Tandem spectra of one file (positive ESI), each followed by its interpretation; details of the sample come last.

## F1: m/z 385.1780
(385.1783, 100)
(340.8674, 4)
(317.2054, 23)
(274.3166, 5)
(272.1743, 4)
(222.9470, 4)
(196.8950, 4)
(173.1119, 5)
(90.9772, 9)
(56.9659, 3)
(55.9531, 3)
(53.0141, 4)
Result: Unassigned. Retention 6.3 min.

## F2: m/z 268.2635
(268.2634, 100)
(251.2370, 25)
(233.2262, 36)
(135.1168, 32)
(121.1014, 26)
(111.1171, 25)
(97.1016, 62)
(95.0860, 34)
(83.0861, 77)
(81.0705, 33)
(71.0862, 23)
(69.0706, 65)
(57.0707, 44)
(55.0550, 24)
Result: Ion formula C17H34NO+; adduct and structure open. Likely class: Fatty Acyls. Retention 6.3 min.
Peak assignments: 268.2634 = C17H34NO+ precursor; 251.2370 = C17H31O+ loss of NH3; 233.2262 = C17H29+ loss of H2O + NH3; 135.1168 = C10H15+ loss of C7H19NO; 121.1014 = C9H13+ loss of C8H21NO; 111.1171 = C8H15+ loss of C9H19NO; 97.1016 = C7H13+ loss of C10H21NO; 95.0860 = C7H11+ loss of C10H23NO; 83.0861 = C6H11+ loss of C11H23NO; 81.0705 = C6H9+ loss of C11H25NO; 71.0862 = C5H11+ loss of C12H23NO; 69.0706 = C5H9+ loss of C12H25NO; 57.0707 = C4H9+; 55.0550 = C4H7+

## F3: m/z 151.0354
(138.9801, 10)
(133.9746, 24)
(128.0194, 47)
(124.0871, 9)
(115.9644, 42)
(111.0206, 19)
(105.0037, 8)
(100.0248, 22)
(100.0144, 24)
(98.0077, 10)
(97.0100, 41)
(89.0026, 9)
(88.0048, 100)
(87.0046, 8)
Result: Unassigned. Retention 6.5 min.

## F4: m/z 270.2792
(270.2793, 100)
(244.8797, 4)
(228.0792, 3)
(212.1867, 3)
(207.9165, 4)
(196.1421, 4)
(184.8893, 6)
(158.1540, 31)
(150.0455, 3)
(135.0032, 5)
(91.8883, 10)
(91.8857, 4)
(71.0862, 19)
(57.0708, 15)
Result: C17H36NO+; most likely C17H35NO as [M+H]+. No structure assigned. Retention 6.6 min.
Structure candidates for C17H35NO [M+H]+, most likely first: N-octylnonanamide, CCCCCCCCNC(=O)CCCCCCCC: 0.14; N,N-bis(2-ethylhexyl)formamide, CCCCC(CC)CN(C=O)CC(CC)CCCC: 0.12; N,N-dioctylformamide, CCCCCCCCN(C=O)CCCCCCCC: 0.04; 7-methyl-N-octyloctanamide, CCCCCCCCNC(=O)CCCCCC(C)C: 0.04; other: 0.66
Peak assignments: 270.2793 = C17H36NO+ precursor; 158.1540 = C9H20NO+ loss of C8H16; 71.0862 = C5H11+ loss of C12H25NO; 57.0708 = C4H9+

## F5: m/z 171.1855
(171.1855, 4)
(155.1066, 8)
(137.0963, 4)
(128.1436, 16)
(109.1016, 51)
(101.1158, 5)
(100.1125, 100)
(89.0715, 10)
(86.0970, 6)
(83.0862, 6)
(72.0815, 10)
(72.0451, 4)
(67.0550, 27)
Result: C10H23N2+; most likely C10H22N2 as [M+H]+. No structure assigned. Retention 6.9 min.
Peak assignments: 171.1855 = C10H23N2+ precursor; 128.1436 = C8H18N+ loss of C2H5N; 100.1125 = C6H14N+ loss of C4H9N; 86.0970 = C5H12N+ loss of C5H11N; 83.0862 = C6H11+ loss of C4H12N2; 72.0815 = C4H10N+ loss of C6H13N; 67.0550 = C5H7+ loss of C5H16N2

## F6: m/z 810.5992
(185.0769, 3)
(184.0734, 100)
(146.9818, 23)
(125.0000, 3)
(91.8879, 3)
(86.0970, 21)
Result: C46H85NO8P+; most likely C46H84NO8P as [M+H]+. No structure assigned. Likely class: Glycerophospholipids. Retention 6.9 min.
Peak assignments: 184.0734 = C5H15NO4P+; 86.0970 = C5H12N+

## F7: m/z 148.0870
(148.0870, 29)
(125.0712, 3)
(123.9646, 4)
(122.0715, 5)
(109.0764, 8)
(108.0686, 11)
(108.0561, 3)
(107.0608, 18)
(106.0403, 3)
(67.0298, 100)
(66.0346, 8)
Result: Ion formula C8H10N3+; adduct and structure open. Retention 7.5 min.
Structure candidates for C8H9N3 [M+H]+, most likely first: 5,7-dimethylimidazo[1,2-a]pyrimidine, Cc1cc(C)n2ccnc2n1: 0.19; other: 0.81
Peak assignments: 148.0870 = C8H10N3+ precursor; 122.0715 = C6H8N3+ loss of C2H2; 109.0764 = C6H9N2+ loss of C2HN; 108.0686 = C6H8N2+•; 107.0608 = C6H7N2+ loss of C2H3N; 67.0298 = C3H3N2+ loss of C5H7N; 66.0346 = C4H4N+ loss of C4H6N2

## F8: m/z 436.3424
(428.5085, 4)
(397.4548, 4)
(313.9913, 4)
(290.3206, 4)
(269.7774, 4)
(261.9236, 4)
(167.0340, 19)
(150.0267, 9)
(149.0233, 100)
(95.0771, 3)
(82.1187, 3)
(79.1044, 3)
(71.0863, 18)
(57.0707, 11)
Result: C26H46NO4+; most likely C26H42O4 as [M+NH4]+. No structure assigned. Likely class: Benzene and substituted derivatives. Retention 7.5 min.
Structure candidates for C26H42O4 [M+NH4]+, most likely first: Dinonyl phthalate, CCCCCCCCCOC(=O)c1ccccc1C(=O)OCCCCCCCCC: 0.11; Octyl decyl phthalate, CCCCCCCCCCOC(=O)c1ccccc1C(=O)OCCCCCCCC: 0.05; 1-O-heptyl 2-O-undecyl benzene-1,2-dicarboxylate, CCCCCCCCCCCOC(=O)c1ccccc1C(=O)OCCCCCCC: 0.04; bis(2-ethylheptyl) benzene-1,2-dicarboxylate, CCCCCC(CC)COC(=O)c1ccccc1C(=O)OCC(CC)CCCCC: 0.03; other: 0.77
Peak assignments: 167.0340 = C8H7O4+; 149.0233 = C8H5O3+; 71.0863 = C5H11+; 57.0707 = C4H9+

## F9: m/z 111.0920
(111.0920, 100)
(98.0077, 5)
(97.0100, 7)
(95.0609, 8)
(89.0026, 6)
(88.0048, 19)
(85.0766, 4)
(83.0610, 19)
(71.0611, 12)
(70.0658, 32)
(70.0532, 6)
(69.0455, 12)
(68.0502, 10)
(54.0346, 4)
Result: Ion formula C6H11N2+; adduct and structure open. Retention 7.5 min.
Peak assignments: 111.0920 = C6H11N2+ precursor; 95.0609 = C5H7N2+ loss of CH4; 85.0766 = C4H9N2+ loss of C2H2; 83.0610 = C4H7N2+ loss of C2H4; 71.0611 = C3H7N2+ loss of C3H4; 70.0658 = C4H8N+ loss of C2H3N; 69.0455 = C3H5N2+ loss of C3H6; 68.0502 = C4H6N+ loss of C2H5N; 54.0346 = C3H4N+ loss of C3H7N

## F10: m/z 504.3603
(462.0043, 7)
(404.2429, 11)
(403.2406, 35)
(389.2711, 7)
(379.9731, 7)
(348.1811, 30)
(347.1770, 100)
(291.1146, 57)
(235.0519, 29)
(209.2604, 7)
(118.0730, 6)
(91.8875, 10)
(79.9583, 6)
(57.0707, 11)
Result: Not annotated. Retention 7.5 min.

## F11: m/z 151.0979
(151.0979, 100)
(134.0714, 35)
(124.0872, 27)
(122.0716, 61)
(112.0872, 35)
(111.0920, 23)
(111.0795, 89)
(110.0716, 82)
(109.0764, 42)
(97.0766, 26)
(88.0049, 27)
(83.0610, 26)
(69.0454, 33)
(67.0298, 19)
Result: Ion formula C7H11N4+; adduct and structure open. Retention 7.6 min.
Peak assignments: 151.0979 = C7H11N4+ precursor; 134.0714 = C7H8N3+ loss of NH3; 124.0872 = C6H10N3+ loss of HCN; 122.0716 = C6H8N3+ loss of CH3N; 112.0872 = C5H10N3+ loss of C2HN; 111.0920 = C6H11N2+ loss of CN2; 110.0716 = C5H8N3+ loss of C2H3N; 109.0764 = C6H9N2+ loss of CH2N2; 97.0766 = C5H9N2+ loss of C2H2N2; 83.0610 = C4H7N2+ loss of C3H4N2; 69.0454 = C3H5N2+ loss of C4H6N2; 67.0298 = C3H3N2+ loss of C4H8N2

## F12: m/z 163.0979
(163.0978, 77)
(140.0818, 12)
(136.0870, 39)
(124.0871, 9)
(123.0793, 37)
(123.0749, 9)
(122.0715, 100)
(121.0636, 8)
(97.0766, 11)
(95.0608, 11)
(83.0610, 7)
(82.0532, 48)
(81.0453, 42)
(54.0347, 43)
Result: Ion formula C8H11N4+; adduct and structure open. Retention 7.6 min.
Peak assignments: 163.0978 = C8H11N4+ precursor; 136.0870 = C7H10N3+ loss of HCN; 124.0871 = C6H10N3+ loss of C2HN; 123.0793 = C6H9N3+•; 122.0715 = C6H8N3+ loss of C2H3N; 97.0766 = C5H9N2+ loss of C3H2N2; 95.0608 = C5H7N2+ loss of C3H4N2; 83.0610 = C4H7N2+ loss of C4H4N2; 81.0453 = C4H5N2+ loss of C4H6N2; 54.0347 = C3H4N+ loss of C5H7N3

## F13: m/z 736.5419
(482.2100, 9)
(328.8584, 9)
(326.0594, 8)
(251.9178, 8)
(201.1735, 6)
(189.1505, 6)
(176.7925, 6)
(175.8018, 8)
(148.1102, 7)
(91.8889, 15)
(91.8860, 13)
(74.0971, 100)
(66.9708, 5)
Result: Unknown. Retention 7.6 min.

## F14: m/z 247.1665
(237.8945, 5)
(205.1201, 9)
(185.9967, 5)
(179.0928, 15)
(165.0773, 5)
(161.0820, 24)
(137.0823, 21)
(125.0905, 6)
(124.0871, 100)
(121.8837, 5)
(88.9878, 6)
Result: Ion formula C12H19N6+; adduct and structure open. Retention 7.6 min.
Peak assignments: 205.1201 = C9H13N6+ loss of C3H6; 161.0820 = C8H9N4+ loss of C4H10N2; 137.0823 = C6H9N4+ loss of C6H10N2; 124.0871 = C6H10N3+ loss of C6H9N3

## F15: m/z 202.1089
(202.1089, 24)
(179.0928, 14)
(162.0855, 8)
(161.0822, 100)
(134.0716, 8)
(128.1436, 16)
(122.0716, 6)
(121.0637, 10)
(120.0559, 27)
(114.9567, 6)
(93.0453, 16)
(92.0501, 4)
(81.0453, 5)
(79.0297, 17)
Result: Ion formula C10H12N5+; adduct and structure open. Retention 7.6 min.
Peak assignments: 202.1089 = C10H12N5+ precursor; 161.0822 = C8H9N4+ loss of C2H3N; 134.0716 = C7H8N3+ loss of C3H4N2; 122.0716 = C6H8N3+ loss of C4H4N2; 121.0637 = C6H7N3+•; 120.0559 = C6H6N3+ loss of C4H6N2; 93.0453 = C5H5N2+ loss of C5H7N3; 92.0501 = C6H6N+ loss of C4H6N4; 81.0453 = C4H5N2+ loss of C6H7N3; 79.0297 = C4H3N2+ loss of C6H9N3

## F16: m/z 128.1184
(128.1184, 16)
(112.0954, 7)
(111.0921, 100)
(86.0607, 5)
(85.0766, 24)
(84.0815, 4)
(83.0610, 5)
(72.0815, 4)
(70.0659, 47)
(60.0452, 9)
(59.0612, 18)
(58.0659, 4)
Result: Ion formula C6H14N3+; adduct and structure open. Retention 7.6 min.
Structure candidates for C6H13N3 [M+H]+, most likely first: 2-(2-methyl-4,5-dihydroimidazol-1-yl)ethanamine, CC1=NCCN1CCN: 0.10; other: 0.90
Peak assignments: 128.1184 = C6H14N3+ precursor; 111.0921 = C6H11N2+ loss of NH3; 85.0766 = C4H9N2+ loss of C2H5N; 83.0610 = C4H7N2+ loss of C2H7N; 70.0659 = C4H8N+ loss of C2H6N2; 59.0612 = C2H7N2+ loss of C4H7N; 58.0659 = C3H8N+ loss of C3H6N2

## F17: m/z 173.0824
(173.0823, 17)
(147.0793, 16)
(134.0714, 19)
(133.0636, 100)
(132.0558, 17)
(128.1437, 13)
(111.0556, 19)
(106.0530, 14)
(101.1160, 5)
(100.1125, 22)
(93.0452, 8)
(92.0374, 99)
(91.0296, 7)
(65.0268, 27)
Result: Ion formula probably C9H9N4+. May be an in-source fragment. Retention 7.7 min.
Peak assignments: 173.0823 = C9H9N4+ precursor; 147.0793 = C8H9N3+•; 134.0714 = C7H8N3+ loss of C2HN; 133.0636 = C7H7N3+•; 132.0558 = C7H6N3+ loss of C2H3N; 106.0530 = C6H6N2+•; 93.0452 = C5H5N2+ loss of C4H4N2; 92.0374 = C5H4N2+•; 91.0296 = C5H3N2+ loss of C4H6N2; 65.0268 = C4H3N+•

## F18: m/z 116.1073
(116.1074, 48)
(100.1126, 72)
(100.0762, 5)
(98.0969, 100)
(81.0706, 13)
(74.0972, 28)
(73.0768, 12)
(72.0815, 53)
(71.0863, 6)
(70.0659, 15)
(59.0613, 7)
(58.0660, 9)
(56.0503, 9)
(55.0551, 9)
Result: Ion formula C6H14NO+; adduct and structure open. Retention 7.7 min.
Peak assignments: 116.1074 = C6H14NO+ precursor; 100.0762 = C5H10NO+ loss of CH4; 98.0969 = C6H12N+ loss of H2O; 81.0706 = C6H9+ loss of H2O + NH3; 74.0972 = C4H12N+ loss of C2H2O; 72.0815 = C4H10N+ loss of C2H4O; 71.0863 = C5H11+ loss of CH3NO; 70.0659 = C4H8N+ loss of C2H6O; 58.0660 = C3H8N+ loss of C3H6O; 56.0503 = C3H6N+ loss of C3H8O; 55.0551 = C4H7+ loss of C2H7NO

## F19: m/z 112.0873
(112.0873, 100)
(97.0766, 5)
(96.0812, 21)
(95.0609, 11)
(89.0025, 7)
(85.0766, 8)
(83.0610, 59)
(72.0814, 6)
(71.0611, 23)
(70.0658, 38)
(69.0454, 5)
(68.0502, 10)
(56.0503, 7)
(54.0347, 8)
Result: Ion formula C5H10N3+; adduct and structure open. Retention 7.7 min.
Peak assignments: 112.0873 = C5H10N3+ precursor; 95.0609 = C5H7N2+ loss of NH3; 85.0766 = C4H9N2+ loss of HCN; 83.0610 = C4H7N2+ loss of CH3N; 72.0814 = C4H10N+ loss of CN2; 71.0611 = C3H7N2+ loss of C2H3N; 70.0658 = C4H8N+ loss of CH2N2; 69.0454 = C3H5N2+ loss of C2H5N; 68.0502 = C4H6N+ loss of CH4N2; 56.0503 = C3H6N+ loss of C2H4N2; 54.0347 = C3H4N+ loss of C2H6N2

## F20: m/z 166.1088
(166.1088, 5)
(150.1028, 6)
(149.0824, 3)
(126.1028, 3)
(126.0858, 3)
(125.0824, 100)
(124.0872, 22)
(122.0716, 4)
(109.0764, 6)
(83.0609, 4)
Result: Ion formula C7H12N5+; adduct and structure open. Retention 7.7 min.
Peak assignments: 166.1088 = C7H12N5+ precursor; 125.0824 = C5H9N4+ loss of C2H3N; 124.0872 = C6H10N3+ loss of CH2N2; 122.0716 = C6H8N3+ loss of CH4N2; 109.0764 = C6H9N2+ loss of CH3N3

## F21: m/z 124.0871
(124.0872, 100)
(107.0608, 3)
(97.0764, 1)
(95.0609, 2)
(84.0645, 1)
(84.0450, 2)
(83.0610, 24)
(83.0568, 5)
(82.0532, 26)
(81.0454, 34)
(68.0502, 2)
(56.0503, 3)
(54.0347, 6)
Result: Ion formula C6H10N3+; adduct and structure open. Retention 7.9 min.
Peak assignments: 124.0872 = C6H10N3+ precursor; 107.0608 = C6H7N2+ loss of NH3; 95.0609 = C5H7N2+ loss of CH3N; 83.0610 = C4H7N2+ loss of C2H3N; 81.0454 = C4H5N2+ loss of C2H5N; 68.0502 = C4H6N+ loss of C2H4N2; 56.0503 = C3H6N+ loss of C3H4N2; 54.0347 = C3H4N+ loss of C3H6N2

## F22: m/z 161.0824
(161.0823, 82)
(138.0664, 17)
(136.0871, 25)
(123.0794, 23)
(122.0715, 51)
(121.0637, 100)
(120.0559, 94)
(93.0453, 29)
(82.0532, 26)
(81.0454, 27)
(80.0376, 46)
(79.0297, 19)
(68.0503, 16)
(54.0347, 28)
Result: Ion formula C8H9N4+; adduct and structure open. Retention 7.9 min.
Peak assignments: 161.0823 = C8H9N4+ precursor; 122.0715 = C6H8N3+ loss of C2HN; 121.0637 = C6H7N3+•; 120.0559 = C6H6N3+ loss of C2H3N; 93.0453 = C5H5N2+ loss of C3H4N2; 81.0454 = C4H5N2+ loss of C4H4N2; 80.0376 = C4H4N2+•; 79.0297 = C4H3N2+ loss of C4H6N2; 68.0503 = C4H6N+ loss of C4H3N3; 54.0347 = C3H4N+ loss of C5H5N3

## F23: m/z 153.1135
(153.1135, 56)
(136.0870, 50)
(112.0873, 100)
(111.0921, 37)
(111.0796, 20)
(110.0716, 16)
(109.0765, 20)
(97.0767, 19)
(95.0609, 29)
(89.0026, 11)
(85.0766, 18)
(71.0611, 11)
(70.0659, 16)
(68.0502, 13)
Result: Ion formula C7H13N4+; adduct and structure open. Retention 7.9 min.
Peak assignments: 153.1135 = C7H13N4+ precursor; 136.0870 = C7H10N3+ loss of NH3; 112.0873 = C5H10N3+ loss of C2H3N; 111.0921 = C6H11N2+ loss of CH2N2; 110.0716 = C5H8N3+ loss of C2H5N; 109.0765 = C6H9N2+ loss of CH4N2; 97.0767 = C5H9N2+ loss of C2H4N2; 95.0609 = C5H7N2+ loss of C2H6N2; 85.0766 = C4H9N2+ loss of C3H4N2; 71.0611 = C3H7N2+ loss of C4H6N2; 70.0659 = C4H8N+ loss of C3H5N3; 68.0502 = C4H6N+ loss of C3H7N3

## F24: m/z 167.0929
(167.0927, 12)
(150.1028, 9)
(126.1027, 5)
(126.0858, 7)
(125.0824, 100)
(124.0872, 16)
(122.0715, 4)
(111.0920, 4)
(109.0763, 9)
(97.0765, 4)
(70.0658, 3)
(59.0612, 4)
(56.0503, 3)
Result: Ion formula C7H11N4O+; adduct and structure open. Likely class: Organonitrogen compounds. Retention 7.9 min.
Peak assignments: 167.0927 = C7H11N4O+ precursor; 125.0824 = C5H9N4+ loss of C2H2O; 124.0872 = C6H10N3+ loss of HNCO; 109.0763 = C6H9N2+ loss of CH2N2O; 59.0612 = C2H7N2+ loss of C5H4N2O

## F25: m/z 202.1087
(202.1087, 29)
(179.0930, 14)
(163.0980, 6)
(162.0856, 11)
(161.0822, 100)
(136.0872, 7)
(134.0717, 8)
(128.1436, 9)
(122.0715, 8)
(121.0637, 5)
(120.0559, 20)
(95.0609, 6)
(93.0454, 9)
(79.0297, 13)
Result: Ion formula C10H12N5+; adduct and structure open. Retention 8.0 min.
Peak assignments: 202.1087 = C10H12N5+ precursor; 163.0980 = C8H11N4+ loss of C2HN; 161.0822 = C8H9N4+ loss of C2H3N; 136.0872 = C7H10N3+ loss of C3H2N2; 134.0717 = C7H8N3+ loss of C3H4N2; 122.0715 = C6H8N3+ loss of C4H4N2; 120.0559 = C6H6N3+ loss of C4H6N2; 95.0609 = C5H7N2+ loss of C5H5N3; 93.0454 = C5H5N2+ loss of C5H7N3; 79.0297 = C4H3N2+ loss of C6H9N3

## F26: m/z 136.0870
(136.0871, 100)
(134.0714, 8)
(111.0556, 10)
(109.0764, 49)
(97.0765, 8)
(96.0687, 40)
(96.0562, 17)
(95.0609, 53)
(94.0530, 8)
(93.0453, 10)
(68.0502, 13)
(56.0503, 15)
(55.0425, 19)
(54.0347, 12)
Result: Ion formula C7H10N3+; adduct and structure open. Retention 8.0 min.
Peak assignments: 136.0871 = C7H10N3+ precursor; 109.0764 = C6H9N2+ loss of HCN; 97.0765 = C5H9N2+ loss of C2HN; 96.0562 = C4H6N3+ loss of C3H4; 95.0609 = C5H7N2+ loss of C2H3N; 94.0530 = C5H6N2+•; 93.0453 = C5H5N2+ loss of C2H5N; 68.0502 = C4H6N+ loss of C3H4N2; 56.0503 = C3H6N+ loss of C4H4N2; 54.0347 = C3H4N+ loss of C4H6N2

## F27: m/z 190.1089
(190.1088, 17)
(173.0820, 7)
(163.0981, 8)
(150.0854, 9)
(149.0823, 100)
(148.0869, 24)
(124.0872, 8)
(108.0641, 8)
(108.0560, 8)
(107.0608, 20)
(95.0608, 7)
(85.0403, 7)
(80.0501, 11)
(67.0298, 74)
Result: Ion formula C9H12N5+; adduct and structure open. Retention 8.0 min.
Peak assignments: 190.1088 = C9H12N5+ precursor; 173.0820 = C9H9N4+ loss of NH3; 163.0981 = C8H11N4+ loss of HCN; 149.0823 = C7H9N4+ loss of C2H3N; 148.0869 = C8H10N3+ loss of CH2N2; 124.0872 = C6H10N3+ loss of C3H2N2; 108.0560 = C5H6N3+ loss of C4H6N2; 107.0608 = C6H7N2+ loss of C3H5N3; 95.0608 = C5H7N2+ loss of C4H5N3; 80.0501 = C5H6N+ loss of C4H6N4; 67.0298 = C3H3N2+ loss of C6H9N3

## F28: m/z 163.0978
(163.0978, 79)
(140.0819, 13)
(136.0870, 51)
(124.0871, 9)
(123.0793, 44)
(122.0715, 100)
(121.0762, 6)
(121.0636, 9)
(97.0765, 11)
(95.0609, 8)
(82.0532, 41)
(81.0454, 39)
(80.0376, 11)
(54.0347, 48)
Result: Ion formula C8H11N4+; adduct and structure open. Retention 8.0 min.
Peak assignments: 163.0978 = C8H11N4+ precursor; 136.0870 = C7H10N3+ loss of HCN; 124.0871 = C6H10N3+ loss of C2HN; 123.0793 = C6H9N3+•; 122.0715 = C6H8N3+ loss of C2H3N; 121.0762 = C7H9N2+ loss of CH2N2; 97.0765 = C5H9N2+ loss of C3H2N2; 95.0609 = C5H7N2+ loss of C3H4N2; 81.0454 = C4H5N2+ loss of C4H6N2; 80.0376 = C4H4N2+•; 54.0347 = C3H4N+ loss of C5H7N3

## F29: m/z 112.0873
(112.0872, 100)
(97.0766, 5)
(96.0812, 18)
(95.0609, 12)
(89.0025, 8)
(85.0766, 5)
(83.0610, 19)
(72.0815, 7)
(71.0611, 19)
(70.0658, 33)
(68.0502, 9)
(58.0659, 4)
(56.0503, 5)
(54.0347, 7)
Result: Ion formula C5H10N3+; adduct and structure open. Retention 8.1 min.
Peak assignments: 112.0872 = C5H10N3+ precursor; 95.0609 = C5H7N2+ loss of NH3; 85.0766 = C4H9N2+ loss of HCN; 83.0610 = C4H7N2+ loss of CH3N; 72.0815 = C4H10N+ loss of CN2; 71.0611 = C3H7N2+ loss of C2H3N; 70.0658 = C4H8N+ loss of CH2N2; 68.0502 = C4H6N+ loss of CH4N2; 58.0659 = C3H8N+ loss of C2H2N2; 56.0503 = C3H6N+ loss of C2H4N2; 54.0347 = C3H4N+ loss of C2H6N2

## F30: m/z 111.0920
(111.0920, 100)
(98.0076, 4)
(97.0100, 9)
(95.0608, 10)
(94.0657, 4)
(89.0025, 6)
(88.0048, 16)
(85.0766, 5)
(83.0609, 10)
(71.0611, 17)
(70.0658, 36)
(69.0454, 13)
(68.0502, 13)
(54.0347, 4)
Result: Ion formula C6H11N2+; adduct and structure open. Retention 8.1 min.
Peak assignments: 111.0920 = C6H11N2+ precursor; 95.0608 = C5H7N2+ loss of CH4; 94.0657 = C6H8N+ loss of NH3; 85.0766 = C4H9N2+ loss of C2H2; 83.0609 = C4H7N2+ loss of C2H4; 71.0611 = C3H7N2+ loss of C3H4; 70.0658 = C4H8N+ loss of C2H3N; 69.0454 = C3H5N2+ loss of C3H6; 68.0502 = C4H6N+ loss of C2H5N; 54.0347 = C3H4N+ loss of C3H7N

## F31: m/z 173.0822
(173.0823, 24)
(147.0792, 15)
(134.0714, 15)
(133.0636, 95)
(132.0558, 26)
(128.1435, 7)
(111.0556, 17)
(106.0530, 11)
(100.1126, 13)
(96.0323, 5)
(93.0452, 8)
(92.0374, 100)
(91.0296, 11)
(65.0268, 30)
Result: Ion formula C9H9N4+; adduct and structure open. May be an in-source fragment. Retention 8.1 min.
Peak assignments: 173.0823 = C9H9N4+ precursor; 147.0792 = C8H9N3+•; 134.0714 = C7H8N3+ loss of C2HN; 133.0636 = C7H7N3+•; 132.0558 = C7H6N3+ loss of C2H3N; 106.0530 = C6H6N2+•; 93.0452 = C5H5N2+ loss of C4H4N2; 92.0374 = C5H4N2+•; 91.0296 = C5H3N2+ loss of C4H6N2; 65.0268 = C4H3N+•

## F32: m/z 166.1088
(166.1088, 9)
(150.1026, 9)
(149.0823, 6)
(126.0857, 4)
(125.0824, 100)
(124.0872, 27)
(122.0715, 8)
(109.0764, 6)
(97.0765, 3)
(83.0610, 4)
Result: Ion formula C7H12N5+; adduct and structure open. Retention 8.1 min.
Peak assignments: 166.1088 = C7H12N5+ precursor; 149.0823 = C7H9N4+ loss of NH3; 125.0824 = C5H9N4+ loss of C2H3N; 124.0872 = C6H10N3+ loss of CH2N2; 122.0715 = C6H8N3+ loss of CH4N2; 109.0764 = C6H9N2+ loss of CH3N3; 83.0610 = C4H7N2+ loss of C3H5N3

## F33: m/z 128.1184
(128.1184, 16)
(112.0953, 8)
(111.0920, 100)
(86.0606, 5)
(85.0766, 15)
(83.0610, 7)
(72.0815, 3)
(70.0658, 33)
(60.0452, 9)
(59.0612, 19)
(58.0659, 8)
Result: Ion formula C6H14N3+; adduct and structure open. Retention 8.2 min.
Structure candidates for C6H13N3 [M+H]+, most likely first: 2-(2-methyl-4,5-dihydroimidazol-1-yl)ethanamine, CC1=NCCN1CCN: 0.10; other: 0.90
Peak assignments: 128.1184 = C6H14N3+ precursor; 111.0920 = C6H11N2+ loss of NH3; 85.0766 = C4H9N2+ loss of C2H5N; 83.0610 = C4H7N2+ loss of C2H7N; 70.0658 = C4H8N+ loss of C2H6N2; 59.0612 = C2H7N2+ loss of C4H7N; 58.0659 = C3H8N+ loss of C3H6N2

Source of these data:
Organism: Homo sapiens
Acquired on: Q Exactive
Study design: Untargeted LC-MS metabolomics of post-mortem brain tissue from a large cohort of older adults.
Material: brain tissue
Dataset: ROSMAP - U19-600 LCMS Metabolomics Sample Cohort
